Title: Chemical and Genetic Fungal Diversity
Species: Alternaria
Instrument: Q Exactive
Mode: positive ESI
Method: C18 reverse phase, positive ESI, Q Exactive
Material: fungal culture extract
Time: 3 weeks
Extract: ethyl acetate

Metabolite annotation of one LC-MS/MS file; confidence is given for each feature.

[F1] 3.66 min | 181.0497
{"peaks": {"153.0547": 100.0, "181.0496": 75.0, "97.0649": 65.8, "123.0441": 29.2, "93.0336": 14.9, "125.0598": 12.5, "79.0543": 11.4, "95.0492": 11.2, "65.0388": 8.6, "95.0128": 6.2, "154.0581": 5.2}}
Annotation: Composition C9H9O4+; not identified further. Confidence 1.00.
Assigned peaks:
181.0496 = precursor
153.0547 = C8H9O3+ loss of CO
125.0598 = C7H9O2+ loss of C2O2
123.0441 = C7H7O2+ loss of C2H2O2
97.0649 = C6H9O+ loss of C3O3
95.0492 = C6H7O+ loss of C3H2O3
95.0128 = C5H3O2+ loss of C4H6O2
93.0336 = C6H5O+ loss of C3H4O3
79.0543 = C6H7+
65.0388 = C5H5+

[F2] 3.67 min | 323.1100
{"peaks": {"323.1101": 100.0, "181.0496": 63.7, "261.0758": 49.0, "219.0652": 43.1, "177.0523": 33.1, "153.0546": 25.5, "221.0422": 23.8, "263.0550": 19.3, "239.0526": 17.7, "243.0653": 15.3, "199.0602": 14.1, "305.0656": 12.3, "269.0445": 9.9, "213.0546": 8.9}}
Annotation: Ion C14H20NaO7+, likely [M+Na]+ of C14H20O7; structure open. Confidence 0.94.
Assigned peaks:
323.1101 = precursor
239.0526 = C9H12NaO6+ loss of C5H8O
221.0422 = C9H10NaO5+
219.0652 = C12H11O4+
213.0546 = C13H9O3+
199.0602 = C9H11O5+
181.0496 = C9H9O4+
177.0523 = C8H10NaO3+
153.0546 = C8H9O3+

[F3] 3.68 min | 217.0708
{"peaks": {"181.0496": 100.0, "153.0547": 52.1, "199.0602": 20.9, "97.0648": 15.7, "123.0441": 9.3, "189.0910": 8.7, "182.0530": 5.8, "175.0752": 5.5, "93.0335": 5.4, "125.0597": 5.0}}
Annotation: Ion C9H13O6+, likely [M+H]+ of C9H12O6; structure open. Confidence 0.98.
Assigned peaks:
199.0602 = C9H11O5+ loss of H2O
181.0496 = C9H9O4+ loss of 2 H2O
153.0547 = C8H9O3+ loss of CH2O2 + H2O
125.0597 = C7H9O2+ loss of C2H4O4
123.0441 = C7H7O2+ loss of C2H6O4
97.0648 = C6H9O+
93.0335 = C6H5O+

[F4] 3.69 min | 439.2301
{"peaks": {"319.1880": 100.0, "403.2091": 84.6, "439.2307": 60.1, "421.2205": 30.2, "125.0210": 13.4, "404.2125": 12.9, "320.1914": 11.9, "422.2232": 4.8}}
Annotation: Ion C21H36NaO8+, likely [M+Na]+ of C21H36O8; structure open. Confidence 0.95.
Possible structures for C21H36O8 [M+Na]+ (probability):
CC1CC2(CO2)C(O)C(C)C(O)C(C)C(=O)OC(C(C)O)C(C)C(O)C(C)C1=O, p=12%
CCC1OC(=O)C(C)C(O)C(C)C(=O)C(C)(O)CC(C)C(=O)C(C)C(O)C1(C)O (in silico), p=4%
none of these, p=84%
Assigned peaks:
439.2307 = precursor
421.2205 = C21H34NaO7+ loss of H2O
319.1880 = C17H28NaO4+
125.0210 = C4H6NaO3+

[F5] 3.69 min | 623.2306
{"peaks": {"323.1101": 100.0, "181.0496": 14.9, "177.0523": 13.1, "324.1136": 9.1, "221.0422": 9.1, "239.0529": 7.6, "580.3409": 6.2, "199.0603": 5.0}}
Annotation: Composition C28H40NaO14+; not identified further. Confidence 0.94.
Assigned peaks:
323.1101 = C14H20NaO7+
239.0529 = C9H12NaO6+
221.0422 = C9H10NaO5+
199.0603 = C9H11O5+
181.0496 = C9H9O4+
177.0523 = C8H10NaO3+

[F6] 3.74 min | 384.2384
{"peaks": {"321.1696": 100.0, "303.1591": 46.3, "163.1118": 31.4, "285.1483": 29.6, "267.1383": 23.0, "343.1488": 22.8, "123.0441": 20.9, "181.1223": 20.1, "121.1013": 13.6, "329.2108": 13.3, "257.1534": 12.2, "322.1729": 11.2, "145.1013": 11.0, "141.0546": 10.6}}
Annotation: Ion C20H34NO6+, likely [M+NH4]+ of C20H30O6; structure open. Confidence 0.92.
Assigned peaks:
321.1696 = C18H25O5+ loss of C2H9NO
303.1591 = C18H23O4+ loss of C2H11NO2
285.1483 = C18H21O3+ loss of C2H13NO3
267.1383 = C18H19O2+
257.1534 = C17H21O2+
181.1223 = C11H17O2+
163.1118 = C11H15O+
145.1013 = C11H13+
141.0546 = C7H9O3+
123.0441 = C7H7O2+

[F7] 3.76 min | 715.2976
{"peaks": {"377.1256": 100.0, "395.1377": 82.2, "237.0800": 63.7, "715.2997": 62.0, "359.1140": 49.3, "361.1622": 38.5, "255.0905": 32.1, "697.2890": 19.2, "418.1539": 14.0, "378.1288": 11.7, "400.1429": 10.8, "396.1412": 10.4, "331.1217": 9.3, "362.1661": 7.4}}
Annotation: Formula C36H44F2N4O7S ([M+H]+), rings plus double bonds: 16. No structure assigned.
Assigned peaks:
715.2997 = precursor
697.2890 = C36H43F2N4O6S+ loss of H2O
400.1429 = C18H26NO7S+

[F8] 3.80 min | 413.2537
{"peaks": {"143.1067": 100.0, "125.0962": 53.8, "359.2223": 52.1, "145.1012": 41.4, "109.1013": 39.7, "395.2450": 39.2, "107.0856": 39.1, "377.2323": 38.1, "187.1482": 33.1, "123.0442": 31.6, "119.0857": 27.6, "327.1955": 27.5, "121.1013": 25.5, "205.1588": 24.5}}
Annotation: Composition C22H37O7+; not identified further. Likely class: Prenol lipids. Confidence 0.98.
Assigned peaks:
377.2323 = C22H33O5+ loss of 2 H2O
359.2223 = C22H31O4+ loss of 3 H2O
327.1955 = C21H27O3+ loss of CH10O4
205.1588 = C14H21O+
187.1482 = C14H19+
145.1012 = C11H13+
143.1067 = C8H15O2+
125.0962 = C8H13O+
123.0442 = C7H7O2+
119.0857 = C9H11+
109.1013 = C8H13+
107.0856 = C8H11+

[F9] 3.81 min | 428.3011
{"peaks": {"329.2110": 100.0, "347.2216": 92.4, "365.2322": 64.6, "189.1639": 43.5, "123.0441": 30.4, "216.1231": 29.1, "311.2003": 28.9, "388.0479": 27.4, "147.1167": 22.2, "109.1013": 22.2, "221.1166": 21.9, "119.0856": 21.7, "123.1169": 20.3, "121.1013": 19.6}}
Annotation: Composition C23H42NO6+; not identified further. Confidence 0.96.
Assigned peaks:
365.2322 = C21H33O5+ loss of C2H9NO
347.2216 = C21H31O4+ loss of C2H11NO2
329.2110 = C21H29O3+ loss of C2H13NO3
311.2003 = C21H27O2+
221.1166 = C13H17O3+
216.1231 = C10H18NO4+
189.1639 = C14H21+
147.1167 = C11H15+
123.1169 = C9H15+
123.0441 = C7H7O2+
119.0856 = C9H11+
109.1013 = C8H13+

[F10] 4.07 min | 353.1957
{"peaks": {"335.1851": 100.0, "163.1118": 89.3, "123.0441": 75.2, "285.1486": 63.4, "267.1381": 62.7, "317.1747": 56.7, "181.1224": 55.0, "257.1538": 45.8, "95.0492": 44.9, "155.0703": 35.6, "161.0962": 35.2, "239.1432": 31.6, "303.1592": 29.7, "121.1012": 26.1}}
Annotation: Composition C19H29O6+; not identified further. Confidence 1.00.
Assigned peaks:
335.1851 = C19H27O5+ loss of H2O
317.1747 = C19H25O4+ loss of 2 H2O
303.1592 = C18H23O4+ loss of CH6O2
285.1486 = C18H21O3+ loss of CH8O3
267.1381 = C18H19O2+ loss of CH10O4
257.1538 = C17H21O2+ loss of C2H8O4
239.1432 = C17H19O+
181.1224 = C11H17O2+
163.1118 = C11H15O+
161.0962 = C11H13O+
155.0703 = C8H11O3+
123.0441 = C7H7O2+
95.0492 = C6H7O+

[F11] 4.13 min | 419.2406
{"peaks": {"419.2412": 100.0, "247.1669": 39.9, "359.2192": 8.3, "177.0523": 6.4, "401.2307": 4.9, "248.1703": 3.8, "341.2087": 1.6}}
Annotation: Ion C22H36NaO6+, likely [M+Na]+ of C22H36O6; structure open. Confidence 0.94.
Assigned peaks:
419.2412 = precursor
401.2307 = C22H34NaO5+ loss of H2O
359.2192 = C20H32NaO4+ loss of C2H4O2
341.2087 = C20H30NaO3+ loss of C2H6O3
247.1669 = C14H24NaO2+
177.0523 = C8H10NaO3+

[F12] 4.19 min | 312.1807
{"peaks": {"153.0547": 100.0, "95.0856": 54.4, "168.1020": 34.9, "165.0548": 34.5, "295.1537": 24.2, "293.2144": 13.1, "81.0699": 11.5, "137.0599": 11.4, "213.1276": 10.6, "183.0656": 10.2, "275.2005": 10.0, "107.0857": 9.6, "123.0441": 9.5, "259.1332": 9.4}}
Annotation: Composition C16H26NO5+; not identified further. Confidence 1.00.
Assigned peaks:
295.1537 = C16H23O5+ loss of NH3
259.1332 = C16H19O3+ loss of 2 H2O + NH3
213.1276 = C15H17O+ loss of CH9NO4
183.0656 = C9H11O4+
168.1020 = C9H14NO2+
165.0548 = C9H9O3+
153.0547 = C8H9O3+
137.0599 = C8H9O2+
123.0441 = C7H7O2+
107.0857 = C8H11+
95.0856 = C7H11+
81.0699 = C6H9+

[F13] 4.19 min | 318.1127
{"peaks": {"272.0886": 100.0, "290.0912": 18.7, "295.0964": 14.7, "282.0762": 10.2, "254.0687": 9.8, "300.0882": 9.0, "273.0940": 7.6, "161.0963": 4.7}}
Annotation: No confident match or formula.

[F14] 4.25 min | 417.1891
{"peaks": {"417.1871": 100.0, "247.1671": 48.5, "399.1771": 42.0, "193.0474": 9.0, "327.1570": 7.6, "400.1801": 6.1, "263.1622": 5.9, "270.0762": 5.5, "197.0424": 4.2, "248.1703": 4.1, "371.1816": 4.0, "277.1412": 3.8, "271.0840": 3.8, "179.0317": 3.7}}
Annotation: Ion C21H30NaO7+, likely [M+Na]+ of C21H30O7; structure open. Confidence 0.94.
Assigned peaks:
417.1871 = precursor
399.1771 = C21H28NaO6+ loss of H2O
327.1570 = C18H24NaO4+ loss of C3H6O3
277.1412 = C14H22NaO4+
263.1622 = C14H24NaO3+
247.1671 = C14H24NaO2+
197.0424 = C7H10NaO5+
193.0474 = C8H10NaO4+
179.0317 = C7H8NaO4+

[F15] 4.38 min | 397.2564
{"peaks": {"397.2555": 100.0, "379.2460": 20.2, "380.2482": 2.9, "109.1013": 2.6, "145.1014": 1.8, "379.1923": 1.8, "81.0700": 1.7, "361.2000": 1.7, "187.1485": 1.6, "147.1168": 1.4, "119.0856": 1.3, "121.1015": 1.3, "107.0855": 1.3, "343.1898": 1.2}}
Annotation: Ion C20H38NaO6+, likely [M+Na]+ of C20H38O6; structure open. Likely class: Prenol lipids. Confidence 0.91.
Assigned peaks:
397.2555 = precursor
379.2460 = C20H36NaO5+ loss of H2O
187.1485 = C14H19+
147.1168 = C11H15+
145.1014 = C11H13+
119.0856 = C9H11+
109.1013 = C8H13+
107.0855 = C8H11+
81.0700 = C6H9+

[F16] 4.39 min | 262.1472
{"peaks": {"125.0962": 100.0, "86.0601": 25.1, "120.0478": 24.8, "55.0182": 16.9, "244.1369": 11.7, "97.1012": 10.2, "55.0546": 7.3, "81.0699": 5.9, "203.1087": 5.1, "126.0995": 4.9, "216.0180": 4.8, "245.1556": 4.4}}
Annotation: Ion C12H24NO3S+, likely [M+H]+ of C12H23NO3S; structure open. Confidence 0.99.
Assigned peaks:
244.1369 = C12H22NO2S+ loss of H2O
125.0962 = C8H13O+
120.0478 = C4H10NOS+
97.1012 = C7H13+
86.0601 = C4H8NO+
81.0699 = C6H9+
55.0546 = C4H7+
55.0182 = C3H3O+

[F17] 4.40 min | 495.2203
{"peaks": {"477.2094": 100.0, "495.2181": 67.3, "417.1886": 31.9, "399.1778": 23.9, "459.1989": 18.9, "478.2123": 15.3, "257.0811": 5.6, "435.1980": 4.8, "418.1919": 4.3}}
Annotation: Ion C23H36NaO10+, likely [M+Na]+ of C23H36O10; structure open. Confidence 0.97.
Assigned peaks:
495.2181 = precursor
477.2094 = C23H34NaO9+ loss of H2O
435.1980 = C21H32NaO8+ loss of C2H4O2
417.1886 = C21H30NaO7+ loss of C2H6O3
257.0811 = C15H13O4+

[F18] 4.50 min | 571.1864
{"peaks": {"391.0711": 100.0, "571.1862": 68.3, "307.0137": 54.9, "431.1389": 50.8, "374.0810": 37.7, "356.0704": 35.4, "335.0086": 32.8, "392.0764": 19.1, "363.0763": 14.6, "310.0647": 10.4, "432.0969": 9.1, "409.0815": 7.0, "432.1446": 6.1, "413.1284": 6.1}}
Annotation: C25H25F2N8O6+ fits the precursor and fragments; [M+H]+ of C25H24F2N8O6. Structure not assigned.
Assigned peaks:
571.1862 = precursor
413.1284 = C18H15F2N8O2+
356.0704 = C15H8F2N7O2+

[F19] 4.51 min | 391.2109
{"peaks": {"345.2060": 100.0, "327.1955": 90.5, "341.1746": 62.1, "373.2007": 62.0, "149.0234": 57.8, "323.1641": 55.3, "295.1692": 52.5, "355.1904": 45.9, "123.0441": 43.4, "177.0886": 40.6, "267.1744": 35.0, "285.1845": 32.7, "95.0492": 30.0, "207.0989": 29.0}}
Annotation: Composition C22H31O6+; not identified further. Confidence 1.00.
Assigned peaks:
373.2007 = C22H29O5+ loss of H2O
355.1904 = C22H27O4+ loss of 2 H2O
345.2060 = C21H29O4+ loss of CH2O2
341.1746 = C21H25O4+ loss of CH6O2
327.1955 = C21H27O3+ loss of CH2O2 + H2O
323.1641 = C21H23O3+ loss of CH8O3
295.1692 = C20H23O2+ loss of C2H8O4
285.1845 = C19H25O2+
267.1744 = C19H23O+
149.0234 = C8H5O3+
123.0441 = C7H7O2+
95.0492 = C6H7O+

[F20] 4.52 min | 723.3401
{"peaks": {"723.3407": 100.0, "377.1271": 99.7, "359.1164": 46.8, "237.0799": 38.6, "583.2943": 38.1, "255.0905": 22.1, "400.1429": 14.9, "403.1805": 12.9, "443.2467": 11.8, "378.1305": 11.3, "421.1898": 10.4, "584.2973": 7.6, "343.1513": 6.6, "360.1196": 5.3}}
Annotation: Unassigned.

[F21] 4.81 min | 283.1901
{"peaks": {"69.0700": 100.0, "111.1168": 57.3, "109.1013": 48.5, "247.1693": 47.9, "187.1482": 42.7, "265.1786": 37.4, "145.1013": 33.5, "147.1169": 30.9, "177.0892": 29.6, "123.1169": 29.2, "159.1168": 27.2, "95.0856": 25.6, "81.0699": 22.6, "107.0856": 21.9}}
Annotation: Ion C16H27O4+, likely [M+H]+ of C16H26O4; structure open. Confidence 0.95.
Assigned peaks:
247.1693 = C16H23O2+ loss of 2 H2O
187.1482 = C14H19+ loss of C2H8O4
147.1169 = C11H15+
145.1013 = C11H13+
123.1169 = C9H15+
111.1168 = C8H15+
109.1013 = C8H13+
107.0856 = C8H11+
95.0856 = C7H11+
81.0699 = C6H9+
69.0700 = C5H9+

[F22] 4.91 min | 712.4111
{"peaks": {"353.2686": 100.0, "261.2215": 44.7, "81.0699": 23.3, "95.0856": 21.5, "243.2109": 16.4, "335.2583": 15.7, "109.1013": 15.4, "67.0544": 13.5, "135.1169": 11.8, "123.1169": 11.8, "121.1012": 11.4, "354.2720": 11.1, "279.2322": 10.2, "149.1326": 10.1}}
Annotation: Ion C33H62NO15+, likely [M+NH4]+ of C33H58O15; structure open. Confidence 0.93.
Assigned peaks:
353.2686 = C21H37O4+
335.2583 = C21H35O3+
279.2322 = C18H31O2+
261.2215 = C18H29O+
243.2109 = C18H27+
149.1326 = C11H17+
135.1169 = C10H15+
123.1169 = C9H15+
109.1013 = C8H13+
95.0856 = C7H11+
81.0699 = C6H9+
67.0544 = C5H7+

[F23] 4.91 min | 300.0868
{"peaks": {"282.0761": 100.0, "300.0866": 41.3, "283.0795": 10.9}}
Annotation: Composition C16H14NO5+; not identified further. Confidence 0.99.
Assigned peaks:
300.0866 = precursor
282.0761 = C16H12NO4+ loss of H2O

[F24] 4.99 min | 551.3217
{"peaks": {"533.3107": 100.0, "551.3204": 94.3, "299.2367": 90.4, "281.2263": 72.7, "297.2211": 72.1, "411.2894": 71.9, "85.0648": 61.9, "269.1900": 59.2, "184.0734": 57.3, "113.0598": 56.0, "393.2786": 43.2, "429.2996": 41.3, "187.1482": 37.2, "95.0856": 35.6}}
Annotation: Precursor ion composition C30H47O9+; no structure assigned.
Assigned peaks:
551.3204 = precursor
533.3107 = C30H45O8+ loss of H2O
429.2996 = C27H41O4+
411.2894 = C27H39O3+
393.2786 = C27H37O2+
299.2367 = C21H31O+
297.2211 = C21H29O+
281.2263 = C21H29+
269.1900 = C19H25O+
187.1482 = C14H19+
184.0734 = C9H12O4+•
113.0598 = C6H9O2+
95.0856 = C7H11+
85.0648 = C5H9O+

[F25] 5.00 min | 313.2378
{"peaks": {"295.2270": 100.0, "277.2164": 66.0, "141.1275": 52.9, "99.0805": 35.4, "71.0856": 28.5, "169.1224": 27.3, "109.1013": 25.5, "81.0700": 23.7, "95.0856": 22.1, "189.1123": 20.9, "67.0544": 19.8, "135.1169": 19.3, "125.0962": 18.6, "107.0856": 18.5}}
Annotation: Composition C18H33O4+; not identified further. Confidence 1.00.
Assigned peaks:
295.2270 = C18H31O3+ loss of H2O
277.2164 = C18H29O2+ loss of 2 H2O
189.1123 = C9H17O4+
169.1224 = C10H17O2+
141.1275 = C9H17O+
135.1169 = C10H15+
125.0962 = C8H13O+
109.1013 = C8H13+
107.0856 = C8H11+
99.0805 = C6H11O+
95.0856 = C7H11+
81.0700 = C6H9+
71.0856 = C5H11+
67.0544 = C5H7+

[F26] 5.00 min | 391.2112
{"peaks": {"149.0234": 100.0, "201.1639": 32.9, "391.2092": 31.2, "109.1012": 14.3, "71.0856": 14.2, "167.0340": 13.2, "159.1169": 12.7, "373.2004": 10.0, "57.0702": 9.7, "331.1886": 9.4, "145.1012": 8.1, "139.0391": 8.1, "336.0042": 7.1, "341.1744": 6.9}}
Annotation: Composition C22H31O6+; not identified further. Confidence 0.95.
Assigned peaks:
391.2092 = precursor
373.2004 = C22H29O5+ loss of H2O
341.1744 = C21H25O4+ loss of CH6O2
201.1639 = C15H21+
167.0340 = C8H7O4+
159.1169 = C12H15+
149.0234 = C8H5O3+
145.1012 = C11H13+
139.0391 = C7H7O3+
109.1012 = C8H13+
71.0856 = C5H11+
57.0702 = C4H9+

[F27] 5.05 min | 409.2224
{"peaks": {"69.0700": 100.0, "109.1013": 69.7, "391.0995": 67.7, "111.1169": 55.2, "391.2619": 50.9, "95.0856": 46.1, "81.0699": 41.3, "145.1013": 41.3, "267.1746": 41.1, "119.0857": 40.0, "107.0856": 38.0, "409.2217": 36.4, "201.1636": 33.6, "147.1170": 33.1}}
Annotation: Ion C22H33O7+, likely [M+H]+ of C22H32O7; structure open. Confidence 0.92.
Assigned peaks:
409.2217 = precursor
267.1746 = C19H23O+
201.1636 = C15H21+
147.1170 = C11H15+
145.1013 = C11H13+
119.0857 = C9H11+
111.1169 = C8H15+
109.1013 = C8H13+
107.0856 = C8H11+
95.0856 = C7H11+
81.0699 = C6H9+
69.0700 = C5H9+

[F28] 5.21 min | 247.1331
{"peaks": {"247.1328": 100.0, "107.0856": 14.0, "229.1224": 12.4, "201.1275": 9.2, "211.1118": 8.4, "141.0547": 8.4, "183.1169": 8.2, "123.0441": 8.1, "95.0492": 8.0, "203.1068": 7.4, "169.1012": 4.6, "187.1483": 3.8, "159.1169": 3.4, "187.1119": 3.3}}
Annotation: Composition C15H19O3+; not identified further. Confidence 1.00.
Assigned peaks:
247.1328 = precursor
229.1224 = C15H17O2+ loss of H2O
211.1118 = C15H15O+ loss of 2 H2O
203.1068 = C13H15O2+ loss of C2H4O
201.1275 = C14H17O+ loss of CH2O2
187.1119 = C13H15O+ loss of C2H4O2
183.1169 = C14H15+ loss of CH2O2 + H2O
169.1012 = C13H13+ loss of C2H6O3
159.1169 = C12H15+ loss of C3H4O3
141.0547 = C7H9O3+
123.0441 = C7H7O2+
107.0856 = C8H11+
95.0492 = C6H7O+

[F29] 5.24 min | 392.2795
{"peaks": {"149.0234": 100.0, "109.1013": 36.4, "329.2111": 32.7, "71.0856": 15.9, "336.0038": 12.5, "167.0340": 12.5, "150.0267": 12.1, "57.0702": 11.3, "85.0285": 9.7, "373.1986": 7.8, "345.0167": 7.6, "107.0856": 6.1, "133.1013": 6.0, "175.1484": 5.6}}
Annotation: Ion C23H38NO4+, likely [M+NH4]+ of C23H34O4; structure open. Confidence 0.96.
Assigned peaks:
329.2111 = C21H29O3+ loss of C2H9NO
175.1484 = C13H19+
167.0340 = C8H7O4+
149.0234 = C8H5O3+
133.1013 = C10H13+
109.1013 = C8H13+
107.0856 = C8H11+
85.0285 = C4H5O2+
71.0856 = C5H11+
57.0702 = C4H9+

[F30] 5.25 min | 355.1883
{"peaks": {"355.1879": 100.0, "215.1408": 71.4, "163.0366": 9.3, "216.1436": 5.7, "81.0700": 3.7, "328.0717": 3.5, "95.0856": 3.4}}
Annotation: Ion C20H28NaO4+, likely [M+Na]+ of C20H28O4; structure open. Confidence 0.97.
Assigned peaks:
355.1879 = precursor
215.1408 = C13H20NaO+
163.0366 = C7H8NaO3+
95.0856 = C7H11+
81.0700 = C6H9+

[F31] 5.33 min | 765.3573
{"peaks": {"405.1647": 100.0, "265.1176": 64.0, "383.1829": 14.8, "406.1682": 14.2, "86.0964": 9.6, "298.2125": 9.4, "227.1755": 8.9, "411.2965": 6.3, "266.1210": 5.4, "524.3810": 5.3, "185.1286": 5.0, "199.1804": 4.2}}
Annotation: Unknown.

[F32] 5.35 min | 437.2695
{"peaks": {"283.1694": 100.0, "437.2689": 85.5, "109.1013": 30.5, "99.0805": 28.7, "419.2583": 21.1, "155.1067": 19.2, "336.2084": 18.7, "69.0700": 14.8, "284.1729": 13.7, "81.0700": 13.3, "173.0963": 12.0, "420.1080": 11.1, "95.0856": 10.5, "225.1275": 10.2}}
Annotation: Ion formula probably C28H37O4+. Another ion of the same compound would help confirm this. Confidence 0.59.
Assigned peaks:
437.2689 = precursor
419.2583 = C28H35O3+ loss of H2O
336.2084 = C23H28O2+•
283.1694 = C19H23O2+
225.1275 = C16H17O+
173.0963 = C12H13O+
155.1067 = C9H15O2+
109.1013 = C8H13+
99.0805 = C6H11O+
95.0856 = C7H11+
81.0700 = C6H9+
69.0700 = C5H9+

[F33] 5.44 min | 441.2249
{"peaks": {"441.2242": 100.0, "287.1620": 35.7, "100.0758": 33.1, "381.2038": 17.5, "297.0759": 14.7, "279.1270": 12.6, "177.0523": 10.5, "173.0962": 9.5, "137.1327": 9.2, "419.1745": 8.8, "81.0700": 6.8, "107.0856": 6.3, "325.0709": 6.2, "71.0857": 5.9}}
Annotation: Ion C24H34NaO6+, likely [M+Na]+ of C24H34O6; structure open. Confidence 0.97.
Assigned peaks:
441.2242 = precursor
381.2038 = C22H30NaO4+ loss of C2H4O2
287.1620 = C16H24NaO3+
177.0523 = C8H10NaO3+
173.0962 = C12H13O+
137.1327 = C10H17+
107.0856 = C8H11+
81.0700 = C6H9+
71.0857 = C5H11+
